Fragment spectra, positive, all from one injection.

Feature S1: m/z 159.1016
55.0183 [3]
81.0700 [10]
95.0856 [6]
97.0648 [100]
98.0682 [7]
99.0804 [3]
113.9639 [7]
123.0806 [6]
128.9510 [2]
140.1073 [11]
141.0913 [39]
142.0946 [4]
C8H15O3+; most likely C8H14O3 as [M+H]+. No structure assigned. (p = 0.93). It comes off at 65 s.
Assigned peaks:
- m/z 81.0700 C6H9+ (loss of C2H6O3)
- m/z 95.0856 C7H11+ (loss of CH2O2 + H2O)
- m/z 97.0648 C6H9O+ (loss of C2H6O2)
- m/z 123.0806 C8H11O+ (loss of 2 H2O)
- m/z 141.0913 C8H13O2+ (loss of H2O)

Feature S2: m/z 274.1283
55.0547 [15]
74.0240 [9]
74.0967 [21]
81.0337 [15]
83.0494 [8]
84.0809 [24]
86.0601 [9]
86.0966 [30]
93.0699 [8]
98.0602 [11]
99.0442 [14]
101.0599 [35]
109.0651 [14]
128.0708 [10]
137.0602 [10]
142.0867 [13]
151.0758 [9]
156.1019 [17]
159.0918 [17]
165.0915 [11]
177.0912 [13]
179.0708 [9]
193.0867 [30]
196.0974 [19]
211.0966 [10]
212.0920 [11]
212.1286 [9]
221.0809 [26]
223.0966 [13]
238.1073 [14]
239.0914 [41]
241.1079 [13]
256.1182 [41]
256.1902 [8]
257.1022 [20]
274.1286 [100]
Composition C12H20NO6+; not identified further. (p = 0.99). It comes off at 73 s.
Assigned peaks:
- m/z 55.0547 C4H7+
- m/z 74.0240 C2H4NO2+
- m/z 74.0967 C4H12N+
- m/z 81.0337 C5H5O+
- m/z 83.0494 C5H7O+
- m/z 84.0809 C5H10N+
- m/z 86.0601 C4H8NO+
- m/z 86.0966 C5H12N+
- m/z 93.0699 C7H9+
- m/z 98.0602 C5H8NO+
- m/z 99.0442 C5H7O2+
- m/z 101.0599 C5H9O2+
- m/z 109.0651 C7H9O+
- m/z 128.0708 C6H10NO2+
- m/z 137.0602 C8H9O2+
- m/z 142.0867 C7H12NO2+
- m/z 151.0758 C9H11O2+
- m/z 156.1019 C8H14NO2+
- m/z 165.0915 C10H13O2+
- m/z 177.0912 C11H13O2+ (loss of CH7NO4)
- m/z 179.0708 C10H11O3+ (loss of C2H9NO3)
- m/z 193.0867 C11H13O3+ (loss of CH7NO3)
- m/z 196.0974 C10H14NO3+ (loss of C2H6O3)
- m/z 211.0966 C11H15O4+ (loss of CH5NO2)
- m/z 212.0920 C10H14NO4+ (loss of C2H6O2)
- m/z 212.1286 C11H18NO3+ (loss of CH2O3)
- m/z 221.0809 C12H13O4+ (loss of 2 H2O + NH3)
- m/z 238.1073 C12H16NO4+ (loss of 2 H2O)
- m/z 239.0914 C12H15O5+ (loss of H2O + NH3)
- m/z 256.1182 C12H18NO5+ (loss of H2O)
- m/z 257.1022 C12H17O6+ (loss of NH3)
- m/z 274.1286 C12H20NO6+ (precursor)

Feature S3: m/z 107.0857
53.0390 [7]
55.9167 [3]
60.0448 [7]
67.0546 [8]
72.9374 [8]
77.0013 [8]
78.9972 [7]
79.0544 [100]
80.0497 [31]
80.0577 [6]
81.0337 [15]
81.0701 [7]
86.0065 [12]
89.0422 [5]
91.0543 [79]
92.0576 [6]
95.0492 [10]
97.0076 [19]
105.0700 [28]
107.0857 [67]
Composition C8H11+; not identified further. (p = 0.99). It comes off at 73 s.
Assigned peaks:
- m/z 53.0390 C4H5+ (loss of C4H6)
- m/z 67.0546 C5H7+ (loss of C3H4)
- m/z 79.0544 C6H7+ (loss of C2H4)
- m/z 81.0701 C6H9+ (loss of C2H2)
- m/z 91.0543 C7H7+ (loss of CH4)
- m/z 107.0857 C8H11+ (precursor)

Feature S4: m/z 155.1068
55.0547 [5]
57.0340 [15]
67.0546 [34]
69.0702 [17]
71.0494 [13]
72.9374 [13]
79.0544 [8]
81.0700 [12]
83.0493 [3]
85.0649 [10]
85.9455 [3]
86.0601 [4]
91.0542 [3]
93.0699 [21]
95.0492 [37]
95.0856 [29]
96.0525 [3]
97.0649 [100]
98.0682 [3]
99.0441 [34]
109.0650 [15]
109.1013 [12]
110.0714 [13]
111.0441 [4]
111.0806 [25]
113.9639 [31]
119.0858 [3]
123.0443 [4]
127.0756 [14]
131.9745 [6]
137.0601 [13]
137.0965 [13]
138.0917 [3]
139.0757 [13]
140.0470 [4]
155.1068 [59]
Composition C9H15O2+; not identified further. (p = 1.00). It comes off at 77 s.
Assigned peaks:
- m/z 55.0547 C4H7+
- m/z 57.0340 C3H5O+ (loss of C6H10O)
- m/z 67.0546 C5H7+ (loss of C4H8O2)
- m/z 69.0702 C5H9+ (loss of C4H6O2)
- m/z 71.0494 C4H7O+ (loss of C5H8O)
- m/z 79.0544 C6H7+ (loss of C3H8O2)
- m/z 81.0700 C6H9+ (loss of C3H6O2)
- m/z 85.0649 C5H9O+ (loss of C4H6O)
- m/z 93.0699 C7H9+ (loss of C2H6O2)
- m/z 95.0492 C6H7O+ (loss of C3H8O)
- m/z 95.0856 C7H11+ (loss of C2H4O2)
- m/z 97.0649 C6H9O+ (loss of C3H6O)
- m/z 99.0441 C5H7O2+ (loss of C4H8)
- m/z 109.0650 C7H9O+ (loss of C2H6O)
- m/z 109.1013 C8H13+ (loss of CH2O2)
- m/z 111.0806 C7H11O+ (loss of C2H4O)
- m/z 127.0756 C7H11O2+ (loss of C2H4)
- m/z 137.0965 C9H13O+ (loss of H2O)
- m/z 139.0757 C8H11O2+ (loss of CH4)
- m/z 155.1068 C9H15O2+ (precursor)

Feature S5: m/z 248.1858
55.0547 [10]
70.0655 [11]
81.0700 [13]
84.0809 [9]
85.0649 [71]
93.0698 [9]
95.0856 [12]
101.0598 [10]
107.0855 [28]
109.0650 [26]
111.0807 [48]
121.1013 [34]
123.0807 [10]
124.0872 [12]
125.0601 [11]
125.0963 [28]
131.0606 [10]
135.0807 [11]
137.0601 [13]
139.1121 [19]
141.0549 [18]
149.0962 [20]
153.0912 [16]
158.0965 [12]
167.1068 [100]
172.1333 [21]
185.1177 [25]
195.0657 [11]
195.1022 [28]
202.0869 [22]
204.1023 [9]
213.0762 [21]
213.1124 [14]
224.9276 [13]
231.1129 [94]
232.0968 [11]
Composition C12H26NO4+; not identified further. (p = 0.93). It comes off at 77 s.
Assigned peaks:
- m/z 55.0547 C4H7+
- m/z 81.0700 C6H9+
- m/z 85.0649 C5H9O+
- m/z 93.0698 C7H9+
- m/z 95.0856 C7H11+
- m/z 101.0598 C5H9O2+
- m/z 107.0855 C8H11+
- m/z 109.0650 C7H9O+
- m/z 111.0807 C7H11O+
- m/z 121.1013 C9H13+
- m/z 123.0807 C8H11O+
- m/z 125.0601 C7H9O2+
- m/z 125.0963 C8H13O+
- m/z 135.0807 C9H11O+
- m/z 139.1121 C9H15O+
- m/z 149.0962 C10H13O+ (loss of C2H13NO3)
- m/z 153.0912 C9H13O2+ (loss of C3H13NO2)
- m/z 167.1068 C10H15O2+ (loss of C2H11NO2)
- m/z 172.1333 C9H18NO2+ (loss of C3H8O2)
- m/z 185.1177 C10H17O3+ (loss of C2H9NO)

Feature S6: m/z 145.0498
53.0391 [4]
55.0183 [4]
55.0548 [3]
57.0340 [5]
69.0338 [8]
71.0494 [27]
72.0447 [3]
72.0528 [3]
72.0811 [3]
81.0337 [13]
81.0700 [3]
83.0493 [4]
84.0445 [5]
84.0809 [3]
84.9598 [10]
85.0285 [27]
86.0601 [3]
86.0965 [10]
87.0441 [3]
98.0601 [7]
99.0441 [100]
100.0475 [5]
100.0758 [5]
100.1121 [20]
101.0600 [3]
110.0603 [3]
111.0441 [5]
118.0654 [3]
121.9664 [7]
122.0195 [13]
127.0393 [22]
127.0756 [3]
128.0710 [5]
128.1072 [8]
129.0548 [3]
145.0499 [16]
Composition C6H9O4+; not identified further. (p = 1.00). It comes off at 78 s.
Assigned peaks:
- m/z 53.0391 C4H5+ (loss of C2H4O4)
- m/z 57.0340 C3H5O+ (loss of C3H4O3)
- m/z 69.0338 C4H5O+ (loss of C2H4O3)
- m/z 71.0494 C4H7O+ (loss of C2H2O3)
- m/z 81.0337 C5H5O+ (loss of CH2O2 + H2O)
- m/z 83.0493 C5H7O+ (loss of CH2O3)
- m/z 85.0285 C4H5O2+ (loss of C2H4O2)
- m/z 99.0441 C5H7O2+ (loss of CH2O2)
- m/z 127.0393 C6H7O3+ (loss of H2O)
- m/z 145.0499 C6H9O4+ (precursor)

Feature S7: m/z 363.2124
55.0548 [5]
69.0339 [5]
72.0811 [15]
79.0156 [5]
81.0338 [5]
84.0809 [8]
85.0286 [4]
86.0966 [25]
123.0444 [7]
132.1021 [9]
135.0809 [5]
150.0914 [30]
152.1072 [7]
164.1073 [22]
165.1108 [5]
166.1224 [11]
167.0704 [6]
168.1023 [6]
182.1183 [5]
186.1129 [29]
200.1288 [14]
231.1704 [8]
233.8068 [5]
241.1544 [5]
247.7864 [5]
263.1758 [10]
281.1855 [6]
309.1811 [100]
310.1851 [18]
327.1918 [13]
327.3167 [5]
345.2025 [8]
C16H31N2O7+; most likely C16H30N2O7 as [M+H]+. No structure assigned. (p = 0.73). It comes off at 78 s.
Assigned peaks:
- m/z 55.0548 C4H7+
- m/z 69.0339 C4H5O+
- m/z 72.0811 C4H10N+
- m/z 81.0338 C5H5O+
- m/z 84.0809 C5H10N+
- m/z 85.0286 C4H5O2+
- m/z 86.0966 C5H12N+
- m/z 123.0444 C7H7O2+
- m/z 132.1021 C6H14NO2+
- m/z 135.0809 C9H11O+
- m/z 150.0914 C9H12NO+
- m/z 152.1072 C9H14NO+
- m/z 164.1073 C10H14NO+
- m/z 166.1224 C10H16NO+
- m/z 167.0704 C9H11O3+
- m/z 168.1023 C9H14NO2+
- m/z 182.1183 C10H16NO2+
- m/z 186.1129 C9H16NO3+
- m/z 200.1288 C10H18NO3+
- m/z 231.1704 C11H23N2O3+
- m/z 241.1544 C12H21N2O3+
- m/z 263.1758 C15H23N2O2+
- m/z 281.1855 C15H25N2O3+ (loss of CH6O4)
- m/z 309.1811 C16H25N2O4+ (loss of 3 H2O)
- m/z 327.1918 C16H27N2O5+ (loss of 2 H2O)
- m/z 345.2025 C16H29N2O6+ (loss of H2O)

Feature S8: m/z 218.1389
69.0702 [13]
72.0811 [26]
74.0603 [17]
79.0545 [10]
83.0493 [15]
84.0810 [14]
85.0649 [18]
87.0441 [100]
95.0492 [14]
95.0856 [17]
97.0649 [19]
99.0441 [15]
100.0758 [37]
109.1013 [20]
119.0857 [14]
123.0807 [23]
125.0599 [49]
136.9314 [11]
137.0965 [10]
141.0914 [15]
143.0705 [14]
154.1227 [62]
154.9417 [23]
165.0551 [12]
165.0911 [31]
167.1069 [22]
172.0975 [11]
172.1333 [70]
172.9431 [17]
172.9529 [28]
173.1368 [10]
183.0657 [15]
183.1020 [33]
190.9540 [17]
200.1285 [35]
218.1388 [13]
Composition C10H20NO4+; not identified further. Class: Carboxylic acids and derivatives. (p = 1.00). It comes off at 78 s.
Assigned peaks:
- m/z 69.0702 C5H9+
- m/z 72.0811 C4H10N+
- m/z 74.0603 C3H8NO+
- m/z 79.0545 C6H7+
- m/z 83.0493 C5H7O+
- m/z 84.0810 C5H10N+
- m/z 85.0649 C5H9O+
- m/z 87.0441 C4H7O2+
- m/z 95.0492 C6H7O+
- m/z 95.0856 C7H11+
- m/z 97.0649 C6H9O+
- m/z 99.0441 C5H7O2+
- m/z 100.0758 C5H10NO+
- m/z 109.1013 C8H13+
- m/z 119.0857 C9H11+ (loss of CH9NO4)
- m/z 123.0807 C8H11O+ (loss of C2H9NO3)
- m/z 125.0599 C7H9O2+ (loss of C3H11NO2)
- m/z 137.0965 C9H13O+ (loss of CH7NO3)
- m/z 141.0914 C8H13O2+ (loss of C2H7NO2)
- m/z 143.0705 C7H11O3+ (loss of C3H9NO)
- m/z 154.1227 C9H16NO+ (loss of CH2O2 + H2O)
- m/z 165.0911 C10H13O2+ (loss of 2 H2O + NH3)
- m/z 172.0975 C8H14NO3+ (loss of C2H6O)
- m/z 172.1333 C9H18NO2+ (loss of CH2O2)
- m/z 183.1020 C10H15O3+ (loss of H2O + NH3)
- m/z 200.1285 C10H18NO3+ (loss of H2O)
- m/z 218.1388 C10H20NO4+ (precursor)

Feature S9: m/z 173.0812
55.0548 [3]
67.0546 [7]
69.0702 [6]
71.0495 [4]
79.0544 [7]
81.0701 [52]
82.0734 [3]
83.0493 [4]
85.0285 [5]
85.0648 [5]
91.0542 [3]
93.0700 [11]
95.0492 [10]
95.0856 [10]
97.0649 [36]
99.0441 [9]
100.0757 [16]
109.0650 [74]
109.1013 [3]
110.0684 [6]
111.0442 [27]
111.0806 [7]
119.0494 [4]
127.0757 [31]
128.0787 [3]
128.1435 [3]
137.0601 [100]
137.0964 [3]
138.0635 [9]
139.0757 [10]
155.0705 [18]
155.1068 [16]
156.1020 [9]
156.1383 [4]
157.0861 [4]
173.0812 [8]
Composition C8H13O4+; not identified further. (p = 1.00). It comes off at 80 s.
Assigned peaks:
- m/z 67.0546 C5H7+
- m/z 69.0702 C5H9+
- m/z 71.0495 C4H7O+
- m/z 79.0544 C6H7+ (loss of C2H6O4)
- m/z 81.0701 C6H9+ (loss of C2H4O4)
- m/z 83.0493 C5H7O+ (loss of C3H6O3)
- m/z 85.0285 C4H5O2+ (loss of C4H8O2)
- m/z 85.0648 C5H9O+ (loss of C3H4O3)
- m/z 93.0700 C7H9+ (loss of CH4O4)
- m/z 95.0492 C6H7O+ (loss of C2H6O3)
- m/z 95.0856 C7H11+ (loss of CH2O4)
- m/z 97.0649 C6H9O+ (loss of C2H4O3)
- m/z 99.0441 C5H7O2+ (loss of C3H6O2)
- m/z 109.0650 C7H9O+ (loss of CH2O2 + H2O)
- m/z 111.0442 C6H7O2+ (loss of C2H6O2)
- m/z 111.0806 C7H11O+ (loss of CH2O3)
- m/z 119.0494 C8H7O+ (loss of 3 H2O)
- m/z 127.0757 C7H11O2+ (loss of CH2O2)
- m/z 137.0601 C8H9O2+ (loss of 2 H2O)
- m/z 155.0705 C8H11O3+ (loss of H2O)
- m/z 173.0812 C8H13O4+ (precursor)

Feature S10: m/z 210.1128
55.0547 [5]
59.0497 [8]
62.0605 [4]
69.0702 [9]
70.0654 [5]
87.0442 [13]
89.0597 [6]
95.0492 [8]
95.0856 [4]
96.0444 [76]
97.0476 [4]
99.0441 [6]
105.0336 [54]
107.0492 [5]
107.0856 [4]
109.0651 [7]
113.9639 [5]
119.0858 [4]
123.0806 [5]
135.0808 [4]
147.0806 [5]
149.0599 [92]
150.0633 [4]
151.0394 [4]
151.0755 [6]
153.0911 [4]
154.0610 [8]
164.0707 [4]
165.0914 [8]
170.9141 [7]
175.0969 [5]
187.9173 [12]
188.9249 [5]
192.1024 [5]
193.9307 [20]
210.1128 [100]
Composition C11H16NO3+; not identified further. (p = 0.96). It comes off at 81 s.
Chance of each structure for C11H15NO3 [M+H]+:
- N,N-bis(2-hydroxyethyl)benzamide, O=C(c1ccccc1)N(CCO)CCO (0.22)
- none of these (0.78)
Assigned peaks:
- m/z 55.0547 C4H7+
- m/z 59.0497 C3H7O+
- m/z 62.0605 C2H8NO+
- m/z 69.0702 C5H9+
- m/z 70.0654 C4H8N+
- m/z 87.0442 C4H7O2+
- m/z 95.0492 C6H7O+
- m/z 95.0856 C7H11+
- m/z 96.0444 C5H6NO+
- m/z 99.0441 C5H7O2+
- m/z 105.0336 C7H5O+
- m/z 107.0492 C7H7O+
- m/z 107.0856 C8H11+
- m/z 109.0651 C7H9O+
- m/z 119.0858 C9H11+ (loss of C2H5NO3)
- m/z 123.0806 C8H11O+ (loss of C3H5NO2)
- m/z 135.0808 C9H11O+ (loss of C2H5NO2)
- m/z 147.0806 C10H11O+ (loss of CH5NO2)
- m/z 149.0599 C9H9O2+ (loss of C2H7NO)
- m/z 151.0394 C8H7O3+ (loss of C3H9N)
- m/z 151.0755 C9H11O2+ (loss of C2H5NO)
- m/z 164.0707 C9H10NO2+ (loss of C2H6O)
- m/z 165.0914 C10H13O2+ (loss of CH3NO)
- m/z 192.1024 C11H14NO2+ (loss of H2O)
- m/z 210.1128 C11H16NO3+ (precursor)

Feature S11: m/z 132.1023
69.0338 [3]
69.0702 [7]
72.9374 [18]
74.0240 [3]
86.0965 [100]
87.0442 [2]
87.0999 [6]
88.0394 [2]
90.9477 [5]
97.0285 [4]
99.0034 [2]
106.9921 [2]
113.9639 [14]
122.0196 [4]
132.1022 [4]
C6H14NO2+; most likely C6H13NO2 as [M+H]+. No structure assigned. Class: Carboxylic acids and derivatives. (p = 0.99). It comes off at 83 s.
Chance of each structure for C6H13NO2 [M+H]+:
- Leucine, CC(C)CC(N)C(=O)O (0.23)
- Isoleucine, CCC(C)C(N)C(=O)O (0.12)
- Norleucine, CCCCC(N)C(=O)O (0.05)
- none of these (0.60)
Assigned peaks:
- m/z 69.0702 C5H9+ (loss of CH5NO2)
- m/z 86.0965 C5H12N+ (loss of CH2O2)
- m/z 132.1022 C6H14NO2+ (precursor)

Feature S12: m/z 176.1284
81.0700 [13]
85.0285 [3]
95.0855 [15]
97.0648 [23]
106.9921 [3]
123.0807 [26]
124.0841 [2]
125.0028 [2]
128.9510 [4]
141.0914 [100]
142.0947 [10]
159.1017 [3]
C8H18NO3+; most likely C8H14O3 as [M+NH4]+. No structure assigned. (p = 0.91). It comes off at 87 s.
Assigned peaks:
- m/z 81.0700 C6H9+ (loss of C2H9NO3)
- m/z 95.0855 C7H11+ (loss of CH7NO3)
- m/z 97.0648 C6H9O+ (loss of C2H9NO2)
- m/z 123.0807 C8H11O+ (loss of 2 H2O + NH3)
- m/z 141.0914 C8H13O2+ (loss of H2O + NH3)

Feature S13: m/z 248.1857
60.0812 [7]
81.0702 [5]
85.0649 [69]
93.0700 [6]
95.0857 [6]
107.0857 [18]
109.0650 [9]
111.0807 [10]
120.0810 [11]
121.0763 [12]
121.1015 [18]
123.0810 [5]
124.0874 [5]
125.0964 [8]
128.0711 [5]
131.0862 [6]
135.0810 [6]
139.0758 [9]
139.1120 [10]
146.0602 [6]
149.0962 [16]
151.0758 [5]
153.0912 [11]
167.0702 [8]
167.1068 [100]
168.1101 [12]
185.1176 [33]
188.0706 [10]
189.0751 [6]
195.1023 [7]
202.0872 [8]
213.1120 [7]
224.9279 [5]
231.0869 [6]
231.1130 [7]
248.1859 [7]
C12H26NO4+; most likely C12H22O4 as [M+NH4]+. No structure assigned. (p = 0.93). It comes off at 88 s.
Assigned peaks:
- m/z 81.0702 C6H9+
- m/z 85.0649 C5H9O+
- m/z 93.0700 C7H9+
- m/z 95.0857 C7H11+
- m/z 107.0857 C8H11+
- m/z 109.0650 C7H9O+
- m/z 111.0807 C7H11O+
- m/z 121.1015 C9H13+
- m/z 123.0810 C8H11O+
- m/z 125.0964 C8H13O+
- m/z 131.0862 C10H11+
- m/z 135.0810 C9H11O+
- m/z 139.1120 C9H15O+
- m/z 149.0962 C10H13O+ (loss of C2H13NO3)
- m/z 153.0912 C9H13O2+ (loss of C3H13NO2)
- m/z 167.1068 C10H15O2+ (loss of C2H11NO2)
- m/z 185.1176 C10H17O3+ (loss of C2H9NO)
- m/z 248.1859 C12H26NO4+ (precursor)

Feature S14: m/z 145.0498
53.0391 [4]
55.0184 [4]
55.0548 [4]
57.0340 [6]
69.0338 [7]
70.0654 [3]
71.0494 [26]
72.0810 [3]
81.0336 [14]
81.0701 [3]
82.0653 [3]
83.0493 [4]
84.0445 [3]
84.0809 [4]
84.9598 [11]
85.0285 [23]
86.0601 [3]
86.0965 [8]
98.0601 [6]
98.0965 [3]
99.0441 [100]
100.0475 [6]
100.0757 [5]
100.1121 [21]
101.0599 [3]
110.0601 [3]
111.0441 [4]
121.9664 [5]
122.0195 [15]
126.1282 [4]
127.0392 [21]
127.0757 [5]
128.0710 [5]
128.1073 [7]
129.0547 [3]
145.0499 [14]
Composition C6H9O4+; not identified further. (p = 1.00). It comes off at 89 s.
Assigned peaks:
- m/z 53.0391 C4H5+ (loss of C2H4O4)
- m/z 55.0548 C4H7+ (loss of C2H2O4)
- m/z 57.0340 C3H5O+ (loss of C3H4O3)
- m/z 69.0338 C4H5O+ (loss of C2H4O3)
- m/z 71.0494 C4H7O+ (loss of C2H2O3)
- m/z 81.0336 C5H5O+ (loss of CH2O2 + H2O)
- m/z 83.0493 C5H7O+ (loss of CH2O3)
- m/z 85.0285 C4H5O2+ (loss of C2H4O2)
- m/z 99.0441 C5H7O2+ (loss of CH2O2)
- m/z 127.0392 C6H7O3+ (loss of H2O)
- m/z 145.0499 C6H9O4+ (precursor)

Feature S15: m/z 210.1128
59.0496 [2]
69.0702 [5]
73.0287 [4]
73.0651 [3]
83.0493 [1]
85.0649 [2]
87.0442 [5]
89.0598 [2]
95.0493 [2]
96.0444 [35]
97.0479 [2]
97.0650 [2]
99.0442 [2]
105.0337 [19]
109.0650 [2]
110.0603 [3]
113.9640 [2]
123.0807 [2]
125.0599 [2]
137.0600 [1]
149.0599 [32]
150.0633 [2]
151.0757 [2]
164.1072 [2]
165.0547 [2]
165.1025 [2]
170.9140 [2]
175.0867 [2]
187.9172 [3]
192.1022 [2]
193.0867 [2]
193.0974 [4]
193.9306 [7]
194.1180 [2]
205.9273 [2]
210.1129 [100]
Composition C11H16NO3+; not identified further. (p = 0.96). It comes off at 92 s.
Assigned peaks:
- m/z 59.0496 C3H7O+
- m/z 69.0702 C5H9+
- m/z 73.0287 C3H5O2+
- m/z 73.0651 C4H9O+
- m/z 83.0493 C5H7O+
- m/z 85.0649 C5H9O+
- m/z 87.0442 C4H7O2+
- m/z 95.0493 C6H7O+
- m/z 96.0444 C5H6NO+
- m/z 97.0650 C6H9O+
- m/z 99.0442 C5H7O2+
- m/z 105.0337 C7H5O+
- m/z 109.0650 C7H9O+
- m/z 110.0603 C6H8NO+
- m/z 123.0807 C8H11O+ (loss of C3H5NO2)
- m/z 125.0599 C7H9O2+ (loss of C4H7NO)
- m/z 137.0600 C8H9O2+ (loss of C3H7NO)
- m/z 149.0599 C9H9O2+ (loss of C2H7NO)
- m/z 151.0757 C9H11O2+ (loss of C2H5NO)
- m/z 164.1072 C10H14NO+ (loss of CH2O2)
- m/z 165.0547 C9H9O3+ (loss of C2H7N)
- m/z 192.1022 C11H14NO2+ (loss of H2O)
- m/z 193.0867 C11H13O3+ (loss of NH3)
- m/z 210.1129 C11H16NO3+ (precursor)

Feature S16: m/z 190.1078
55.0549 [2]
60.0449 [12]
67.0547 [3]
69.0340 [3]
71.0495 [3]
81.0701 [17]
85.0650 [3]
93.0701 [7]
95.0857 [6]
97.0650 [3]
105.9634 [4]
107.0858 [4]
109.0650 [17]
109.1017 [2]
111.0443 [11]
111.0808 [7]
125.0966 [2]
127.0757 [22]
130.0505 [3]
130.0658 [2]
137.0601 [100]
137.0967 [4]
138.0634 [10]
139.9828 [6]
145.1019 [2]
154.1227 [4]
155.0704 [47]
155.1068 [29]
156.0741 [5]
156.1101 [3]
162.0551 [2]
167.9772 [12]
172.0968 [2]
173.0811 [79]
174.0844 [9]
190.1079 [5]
Composition C8H16NO4+; not identified further. (p = 1.00). It comes off at 94 s.
Assigned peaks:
- m/z 81.0701 C6H9+
- m/z 93.0701 C7H9+ (loss of CH7NO4)
- m/z 95.0857 C7H11+ (loss of CH5NO4)
- m/z 109.0650 C7H9O+ (loss of CH7NO3)
- m/z 111.0443 C6H7O2+ (loss of C2H9NO2)
- m/z 111.0808 C7H11O+ (loss of CH5NO3)
- m/z 127.0757 C7H11O2+ (loss of CH5NO2)
- m/z 137.0601 C8H9O2+ (loss of 2 H2O + NH3)
- m/z 155.0704 C8H11O3+ (loss of H2O + NH3)
- m/z 173.0811 C8H13O4+ (loss of NH3)
- m/z 190.1079 C8H16NO4+ (precursor)

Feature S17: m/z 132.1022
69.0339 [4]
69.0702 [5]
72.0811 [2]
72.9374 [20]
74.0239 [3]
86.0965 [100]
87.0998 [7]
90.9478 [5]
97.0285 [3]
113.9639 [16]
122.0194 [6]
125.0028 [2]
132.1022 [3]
C6H14NO2+; most likely C6H13NO2 as [M+H]+. No structure assigned. Class: Carboxylic acids and derivatives. (p = 0.98). It comes off at 95 s.
Chance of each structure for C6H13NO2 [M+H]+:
- Leucine, CC(C)CC(N)C(=O)O (0.22)
- Isoleucine, CCC(C)C(N)C(=O)O (0.12)
- Norleucine, CCCCC(N)C(=O)O (0.05)
- none of these (0.61)
Assigned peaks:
- m/z 69.0339 C4H5O+ (loss of C2H9NO)
- m/z 69.0702 C5H9+ (loss of CH5NO2)
- m/z 86.0965 C5H12N+ (loss of CH2O2)
- m/z 132.1022 C6H14NO2+ (precursor)

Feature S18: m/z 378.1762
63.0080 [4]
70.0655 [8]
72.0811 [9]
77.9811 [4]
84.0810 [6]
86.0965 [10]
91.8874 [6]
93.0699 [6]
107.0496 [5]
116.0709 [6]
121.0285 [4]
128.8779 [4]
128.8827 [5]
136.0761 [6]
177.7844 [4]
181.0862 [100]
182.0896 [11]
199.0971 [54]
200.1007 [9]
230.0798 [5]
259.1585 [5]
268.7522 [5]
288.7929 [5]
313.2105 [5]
C16H28NO9+; most likely C16H24O9 as [M+NH4]+. No structure assigned. (p = 0.95). It comes off at 96 s.
Assigned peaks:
- m/z 63.0080 CH3O3+
- m/z 93.0699 C7H9+
- m/z 107.0496 C7H7O+
- m/z 121.0285 C7H5O2+
- m/z 181.0862 C10H13O3+
- m/z 199.0971 C10H15O4+

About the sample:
Sample origin: Homo sapiens
MS platform: Q Exactive
Study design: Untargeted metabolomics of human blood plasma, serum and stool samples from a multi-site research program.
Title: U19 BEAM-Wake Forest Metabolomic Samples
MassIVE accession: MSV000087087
